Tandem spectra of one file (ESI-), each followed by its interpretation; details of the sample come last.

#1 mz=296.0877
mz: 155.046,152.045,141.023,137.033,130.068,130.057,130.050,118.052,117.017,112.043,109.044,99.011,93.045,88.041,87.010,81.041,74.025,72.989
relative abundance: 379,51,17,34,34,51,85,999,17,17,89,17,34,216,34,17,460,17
The ion is C12H14N3O6-. This ion alone may not settle the call. tR 5.7 min.
Peaks: 74.025 C2H4NO2-; 88.041 C3H6NO2-; 118.052 C4H8NO3-; 130.050 C5H8NO3-; 152.045 C6H6N3O2-; 155.046 C6H7N2O3-

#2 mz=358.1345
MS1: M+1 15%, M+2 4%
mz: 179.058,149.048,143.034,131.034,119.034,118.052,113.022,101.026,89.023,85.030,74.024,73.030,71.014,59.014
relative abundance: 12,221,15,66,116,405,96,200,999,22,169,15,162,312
The ion is C12H24NO11-. tR 5.7 min.
Peaks: 59.014 C2H3O2-; 71.014 C3H3O2-; 74.024 C2H4NO2-; 89.023 C3H5O3-; 118.052 C4H8NO3-; 119.034 C4H7O4-; 131.034 C5H7O4-

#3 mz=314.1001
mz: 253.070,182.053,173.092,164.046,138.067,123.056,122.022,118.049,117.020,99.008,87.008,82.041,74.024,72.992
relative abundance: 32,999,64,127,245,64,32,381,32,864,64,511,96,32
The ion is C12H16N3O7-. Class: Purine nucleosides. tR 5.7 min.
Peaks: 74.024 C2H4NO2-; 82.041 C3H4N3-; 87.008 C3H3O3-; 99.008 C4H3O3-; 123.056 C6H7N2O-; 138.067 C6H8N3O-; 164.046 C7H6N3O2-; 173.092 C7H13N2O3-

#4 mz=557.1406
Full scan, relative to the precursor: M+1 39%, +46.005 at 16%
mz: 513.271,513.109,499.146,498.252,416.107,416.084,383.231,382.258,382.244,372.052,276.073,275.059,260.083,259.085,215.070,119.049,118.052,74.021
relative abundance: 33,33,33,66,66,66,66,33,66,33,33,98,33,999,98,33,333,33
Unassigned. tR 5.7 min.

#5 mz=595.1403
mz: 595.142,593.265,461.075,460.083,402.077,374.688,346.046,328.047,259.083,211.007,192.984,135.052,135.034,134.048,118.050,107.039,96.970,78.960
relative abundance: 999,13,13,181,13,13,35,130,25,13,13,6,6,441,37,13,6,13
The ion is C20H24N10O10P-. Class: Purine nucleotides. tR 5.8 min.
Peaks: 118.050 C4H8NO3-; 595.142 C20H24N10O10P- precursor

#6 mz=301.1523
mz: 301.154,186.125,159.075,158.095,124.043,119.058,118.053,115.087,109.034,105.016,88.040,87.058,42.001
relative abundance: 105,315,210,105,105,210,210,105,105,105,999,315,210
Likely formula C12H22N4O5 ([M-H]-, ion C12H21N4O5-). tR 5.8 min.
Peaks: 88.040 C3H6NO2-; 115.087 C5H11N2O-; 186.125 C8H16N3O2-; 301.154 C12H21N4O5- precursor
Ranked candidates for C12H22N4O5 [M-H]-: 0.39 CC(N)C(=O)NC(C)C(=O)NC(C)C(=O)NC(C)C(=O)O; 0.61 none of these

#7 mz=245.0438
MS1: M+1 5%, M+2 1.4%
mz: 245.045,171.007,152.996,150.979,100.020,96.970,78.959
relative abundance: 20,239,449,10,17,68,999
The ion is C6H14O8P-. tR 5.8 min.
Peaks: 78.959 O3P-; 96.970 H2O4P-; 152.996 C3H6O5P- (loss of C3H8O3); 171.007 C3H8O6P- (loss of C3H6O2); 245.045 C6H14O8P- precursor

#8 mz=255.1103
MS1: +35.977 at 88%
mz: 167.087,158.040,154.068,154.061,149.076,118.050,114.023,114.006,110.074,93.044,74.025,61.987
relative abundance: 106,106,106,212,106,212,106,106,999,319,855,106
The ion is C10H15N4O4-. Class: Carboxylic acids and derivatives. tR 5.9 min.
Peaks: 74.025 C2H4NO2-; 118.050 C4H8NO3-; 154.061 C6H8N3O2-

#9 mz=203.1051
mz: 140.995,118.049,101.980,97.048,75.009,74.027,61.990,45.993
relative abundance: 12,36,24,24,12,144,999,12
The ion is C8H15N2O4-. Class: Carboxylic acids and derivatives. tR 5.9 min.

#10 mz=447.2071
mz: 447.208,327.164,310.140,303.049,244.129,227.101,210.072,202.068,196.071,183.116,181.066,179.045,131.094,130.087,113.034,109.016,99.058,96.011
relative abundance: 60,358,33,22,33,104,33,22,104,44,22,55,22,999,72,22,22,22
Likely formula C18H32N4O9 ([M-H]-, ion C18H31N4O9-). tR 5.9 min.
Peaks: 113.034 C4H5N2O2-; 130.087 C6H12NO2-; 179.045 C8H7N2O3-; 183.116 C14H15-; 196.071 C8H10N3O3-; 227.101 C10H15N2O4-; 447.208 C18H31N4O9- precursor
Ranked candidates for C18H32N4O9 [M-H]-: 0.09 CC(=O)NC1C(NC(=O)CC(N)C(=O)NC(CC(C)C)C(=O)O)OC(CO)C(O)C1O (in silico); 0.04 CCC(C)C(NC(=O)C(N)CC(=O)NC1OC(CO)C(O)C(O)C1NC(C)=O)C(=O)O (in silico); 0.87 none of these

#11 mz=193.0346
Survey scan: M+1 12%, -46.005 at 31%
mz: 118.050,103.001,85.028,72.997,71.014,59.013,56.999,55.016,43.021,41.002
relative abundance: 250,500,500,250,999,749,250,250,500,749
The ion is C6H9O7-. tR 6.0 min.
Peaks: 41.002 C2HO-; 56.999 C2HO2-; 59.013 C2H3O2-; 71.014 C3H3O2-; 85.028 C4H5O2-

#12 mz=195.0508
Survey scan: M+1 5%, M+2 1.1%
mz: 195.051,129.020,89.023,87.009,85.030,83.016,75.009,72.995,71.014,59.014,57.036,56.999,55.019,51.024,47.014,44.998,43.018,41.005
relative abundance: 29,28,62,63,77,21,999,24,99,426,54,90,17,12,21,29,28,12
Level 3: C6H12O7 | [M-H]- | Gluconic acid or isomer | O=C(O)C(O)C(O)C(O)C(O)CO. (Organic oxygen compounds > Organooxygen compounds). tR 6.0 min.
Peaks: 43.018 C2H3O-; 44.998 CHO2-; 47.014 CH3O2-; 55.019 C3H3O-; 57.036 C3H5O-; 59.014 C2H3O2-; 71.014 C3H3O2-; 75.009 C2H3O3-; 85.030 C4H5O2-; 87.009 C3H3O3-; 89.023 C3H5O3-; 129.020 C5H5O4- (loss of CH6O3); 195.051 C6H11O7- precursor

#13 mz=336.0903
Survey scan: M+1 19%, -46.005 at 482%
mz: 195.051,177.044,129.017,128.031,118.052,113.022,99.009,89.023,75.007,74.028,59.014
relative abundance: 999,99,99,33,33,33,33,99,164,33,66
The ion is C12H18NO10-. Class: Carboxylic acids and derivatives. This ion alone may not settle the call. tR 6.0 min.
Peaks: 59.014 C2H3O2-; 89.023 C3H5O3-; 195.051 C6H11O7-

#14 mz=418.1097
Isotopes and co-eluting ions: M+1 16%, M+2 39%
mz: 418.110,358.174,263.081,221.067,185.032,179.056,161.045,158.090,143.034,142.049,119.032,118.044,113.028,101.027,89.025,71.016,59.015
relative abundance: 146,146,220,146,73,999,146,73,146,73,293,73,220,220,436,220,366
C14H25NO11, seen as [M+Cl]-. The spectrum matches Gal.beta.1-4GlcNAc, CC(=O)NC1C(O)OC(CO)C(OC2OC(CO)C(O)C(O)C2O)C1O (MSI level 2). Stereochemistry is not determined. Compound class: Organooxygen compounds. tR 6.0 min.
Peaks: 59.015 C2H3O2-; 89.025 C3H5O3-; 143.034 C6H7O4-; 161.045 C6H9O5-; 179.056 C6H11O6-; 221.067 C8H13O7-; 418.110 C14H25ClNO11- precursor

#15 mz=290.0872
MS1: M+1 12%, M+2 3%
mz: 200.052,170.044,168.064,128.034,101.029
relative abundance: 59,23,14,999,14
Likely formula C11H17NO8 ([M-H]-, ion C11H16NO8-). Class: Carboxylic acids and derivatives. tR 6.0 min.
Peaks: 128.034 C5H6NO3-
Ranked candidates for C11H17NO8 [M-H]-: 0.30 N-Fructosyl pyroglutamate, O=C(O)C1CCC(=O)N1CC1(O)OC(CO)C(O)C1O; 0.17 O=C(O)C1CCC(=O)N1CC1(O)OCC(O)C(O)C1O; 0.05 O=C(CN1C(=O)CCC1C(=O)O)C(O)C(O)C(O)CO; 0.48 none of these

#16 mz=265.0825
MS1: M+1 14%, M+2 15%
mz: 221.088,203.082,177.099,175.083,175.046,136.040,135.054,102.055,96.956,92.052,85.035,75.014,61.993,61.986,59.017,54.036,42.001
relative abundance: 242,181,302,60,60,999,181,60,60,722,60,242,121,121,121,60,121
The ion is C12H13N2O5-. tR 6.1 min.
Peaks: 54.036 C3H4N-; 92.052 C6H6N-; 102.055 C4H8NO2-; 136.040 C7H6NO2-; 203.082 C11H11N2O2- (loss of CH2O3)

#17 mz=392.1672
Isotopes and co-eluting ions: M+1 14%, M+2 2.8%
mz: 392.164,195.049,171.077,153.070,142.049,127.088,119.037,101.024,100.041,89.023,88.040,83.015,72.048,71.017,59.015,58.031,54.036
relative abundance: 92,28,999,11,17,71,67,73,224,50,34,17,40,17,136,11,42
Likely formula C15H27N3O9 ([M-H]-, ion C15H26N3O9-). Class: Organooxygen compounds. tR 6.1 min.
Peaks: 54.036 C3H4N-; 59.015 C2H3O2-; 89.023 C3H5O3-; 100.041 C4H6NO2-; 101.024 C4H5O3-; 127.088 C6H11N2O-; 171.077 C7H11N2O3-; 392.164 C15H26N3O9- precursor
Ranked candidates for C15H27N3O9 [M-H]-: 0.09 CC(=O)NC1C(OC(C)C(N)C(=O)NC(C)C(=O)O)OC(CO)C(O)C1O (in silico); 0.05 CC(=O)NC1C(OC(C)C(NC(=O)C(C)N)C(=O)O)OC(CO)C(O)C1O (in silico); 0.86 none of these

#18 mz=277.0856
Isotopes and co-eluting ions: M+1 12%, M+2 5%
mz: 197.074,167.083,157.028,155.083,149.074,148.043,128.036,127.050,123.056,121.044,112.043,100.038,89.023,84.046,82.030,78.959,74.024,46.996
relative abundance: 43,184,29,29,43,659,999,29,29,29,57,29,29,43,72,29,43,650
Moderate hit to gamma-Glutamylmethionine, O=C(O)C(CCSC)N=C(O)CCC(N)C(=O)O; C10H18N2O5S as [M-H]-. The formula is firmer than the structure. Class: Organic acids and derivatives / Carboxylic acids and derivatives. tR 6.2 min.
Peaks: 82.030 C4H4NO-; 84.046 C4H6NO-; 128.036 C5H6NO3-; 148.043 C5H10NO2S-; 149.074 C5H13N2OS-; 167.083 C8H11N2O2-; 197.074 C9H13N2OS- (loss of CH4O4)

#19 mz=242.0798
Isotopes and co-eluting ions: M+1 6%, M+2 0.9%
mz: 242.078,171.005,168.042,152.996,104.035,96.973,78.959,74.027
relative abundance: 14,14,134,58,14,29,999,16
The ion is C7H17NO6P-. tR 6.2 min.
Peaks: 78.959 O3P-; 152.996 C3H6O5P- (loss of C4H11NO); 168.042 C4H11NO4P- (loss of C3H6O2); 242.078 C7H17NO6P- precursor

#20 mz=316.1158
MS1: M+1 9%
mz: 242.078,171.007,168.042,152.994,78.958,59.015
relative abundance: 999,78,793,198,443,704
Best structure, with high confidence: Glycero-3-phosphocholine, C[N+](C)(C)CCOP(=O)([O-])OCC(O)CO (C8H20NO6P, [M+CH3COO]-). Class: Glycerophospholipids. tR 6.2 min.
Peaks: 59.015 C2H3O2-; 78.958 O3P- metaphosphate; 152.994 C3H6O5P- glycerophosphate minus water; 168.042 C4H11NO4P-; 242.078 C7H17NO6P- (loss of C3H6O2)
Ranked candidates for C8H20NO6P [M+CH3COO]-: 0.99 Glycero-3-phosphocholine, C[N+](C)(C)CCOP(=O)([O-])OCC(O)CO; 0.01 none of these

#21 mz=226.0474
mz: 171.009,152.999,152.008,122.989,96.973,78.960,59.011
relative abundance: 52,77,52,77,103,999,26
Likely formula C6H14NO6P ([M-H]-, ion C6H13NO6P-). Class: Glycerophospholipids. tR 6.2 min.
Peaks: 78.960 O3P-

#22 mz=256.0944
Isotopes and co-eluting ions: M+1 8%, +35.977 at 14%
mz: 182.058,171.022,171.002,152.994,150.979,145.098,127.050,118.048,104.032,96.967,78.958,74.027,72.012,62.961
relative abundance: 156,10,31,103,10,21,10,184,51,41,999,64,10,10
Level 2: Glycero-3-phosphocholine | C8H20NO6P | [M-H]- | C[N+](C)(C)CCOP(=O)([O-])OCC(O)CO. Belongs to Glycerophospholipids. tR 6.2 min.
Peaks: 78.958 O3P- metaphosphate; 152.994 C3H6O5P- glycerophosphate minus water; 182.058 C5H13NO4P- (loss of C3H6O2)

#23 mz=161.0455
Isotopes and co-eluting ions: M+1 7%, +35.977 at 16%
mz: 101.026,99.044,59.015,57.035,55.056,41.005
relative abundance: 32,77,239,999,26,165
The ion is C6H9O5-. tR 6.2 min.
Peaks: 57.035 C3H5O-; 59.015 C2H3O2-; 99.044 C5H7O2- (loss of CH2O3)

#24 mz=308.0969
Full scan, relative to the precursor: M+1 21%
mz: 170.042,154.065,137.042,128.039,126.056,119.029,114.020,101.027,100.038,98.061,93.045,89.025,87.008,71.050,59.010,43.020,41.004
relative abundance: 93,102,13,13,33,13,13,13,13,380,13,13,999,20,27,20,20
N-acetylneuraminate, C11H19NO9, [M-H]-, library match (level 2). SMILES CC(O)=NC1C(O)CC(O)(C(=O)O)OC1C(O)C(O)CO Ambiguous: Aceneuramic acid (CC(=O)NC(C(O)CC(=O)C(=O)O)C(O)C(O)C(O)CO) fits too. Compound class: Organic oxygen compounds > Organooxygen compounds. tR 6.3 min.
Peaks: 71.050 C4H7O-; 87.008 C3H3O3-; 98.061 C5H8NO-; 126.056 C6H8NO2-

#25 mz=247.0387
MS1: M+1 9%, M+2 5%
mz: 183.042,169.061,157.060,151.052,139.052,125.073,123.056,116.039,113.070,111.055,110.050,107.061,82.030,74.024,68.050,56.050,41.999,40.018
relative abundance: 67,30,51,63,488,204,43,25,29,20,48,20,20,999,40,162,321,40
Likely formula C8H12N2O5S ([M-H]-, ion C8H11N2O5S-). Class: Carboxylic acids and derivatives. tR 6.3 min.
Peaks: 40.018 C2H2N-; 41.999 CNO-; 56.050 C3H6N-; 74.024 C2H4NO2-; 123.056 C6H7N2O-; 151.052 C7H7N2O2- (loss of CH4O3S); 183.042 C7H7N2O4- (loss of CH4OS)

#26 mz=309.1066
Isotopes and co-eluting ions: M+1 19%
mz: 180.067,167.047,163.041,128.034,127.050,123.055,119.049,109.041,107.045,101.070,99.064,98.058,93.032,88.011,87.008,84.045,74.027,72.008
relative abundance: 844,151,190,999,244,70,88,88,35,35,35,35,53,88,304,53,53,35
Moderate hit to Glutamyltyrosine, C(=O)(O)C(Cc1ccc(O)cc1)NC(=O)CCC(N)C(=O)O; C14H18N2O6 as [M-H]-. The formula is firmer than the structure. (Carboxylic acids and derivatives). tR 6.3 min.
Peaks: 109.041 C5H5N2O-; 119.049 C8H7O-; 123.055 C6H7N2O-; 127.050 C5H7N2O2-; 128.034 C5H6NO3-; 167.047 C7H7N2O3-; 180.067 C9H10NO3-

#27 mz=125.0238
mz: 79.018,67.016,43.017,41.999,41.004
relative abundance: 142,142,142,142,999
The ion is C6H5O3-. tR 6.3 min.
Peaks: 41.004 C2HO- (loss of C4H4O2); 43.017 C2H3O- (loss of C4H2O2); 79.018 C5H3O- (loss of CH2O2)

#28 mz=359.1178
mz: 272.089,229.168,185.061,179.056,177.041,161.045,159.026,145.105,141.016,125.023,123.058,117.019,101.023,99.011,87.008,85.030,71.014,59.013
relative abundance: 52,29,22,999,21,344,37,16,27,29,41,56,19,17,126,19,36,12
The ion is C12H23O12-. Class: Organooxygen compounds. tR 6.4 min.
Peaks: 87.008 C3H3O3-; 117.019 C4H5O4-; 161.045 C6H9O5-; 179.056 C6H11O6-

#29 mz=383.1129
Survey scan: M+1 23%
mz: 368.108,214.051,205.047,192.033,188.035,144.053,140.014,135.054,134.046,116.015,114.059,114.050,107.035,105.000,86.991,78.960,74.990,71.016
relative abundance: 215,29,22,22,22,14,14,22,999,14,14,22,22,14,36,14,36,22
C14H20N6O5S, [M-H]-: S-adenosylhomocysteine or an isomer (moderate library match). Nc1ncnc2c1ncn2C1OC(CSCCC(N)C(=O)O)C(O)C1O. Belongs to Nucleosides, nucleotides, and analogues > 5-deoxyribonucleosides. tR 6.4 min.
Peaks: 74.990 C2H3OS-; 86.991 C3H3OS-; 105.000 C3H5O2S-

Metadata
Organism: Homo sapiens
Acquired on: ABI Sciex 6600 TripleTOF
Study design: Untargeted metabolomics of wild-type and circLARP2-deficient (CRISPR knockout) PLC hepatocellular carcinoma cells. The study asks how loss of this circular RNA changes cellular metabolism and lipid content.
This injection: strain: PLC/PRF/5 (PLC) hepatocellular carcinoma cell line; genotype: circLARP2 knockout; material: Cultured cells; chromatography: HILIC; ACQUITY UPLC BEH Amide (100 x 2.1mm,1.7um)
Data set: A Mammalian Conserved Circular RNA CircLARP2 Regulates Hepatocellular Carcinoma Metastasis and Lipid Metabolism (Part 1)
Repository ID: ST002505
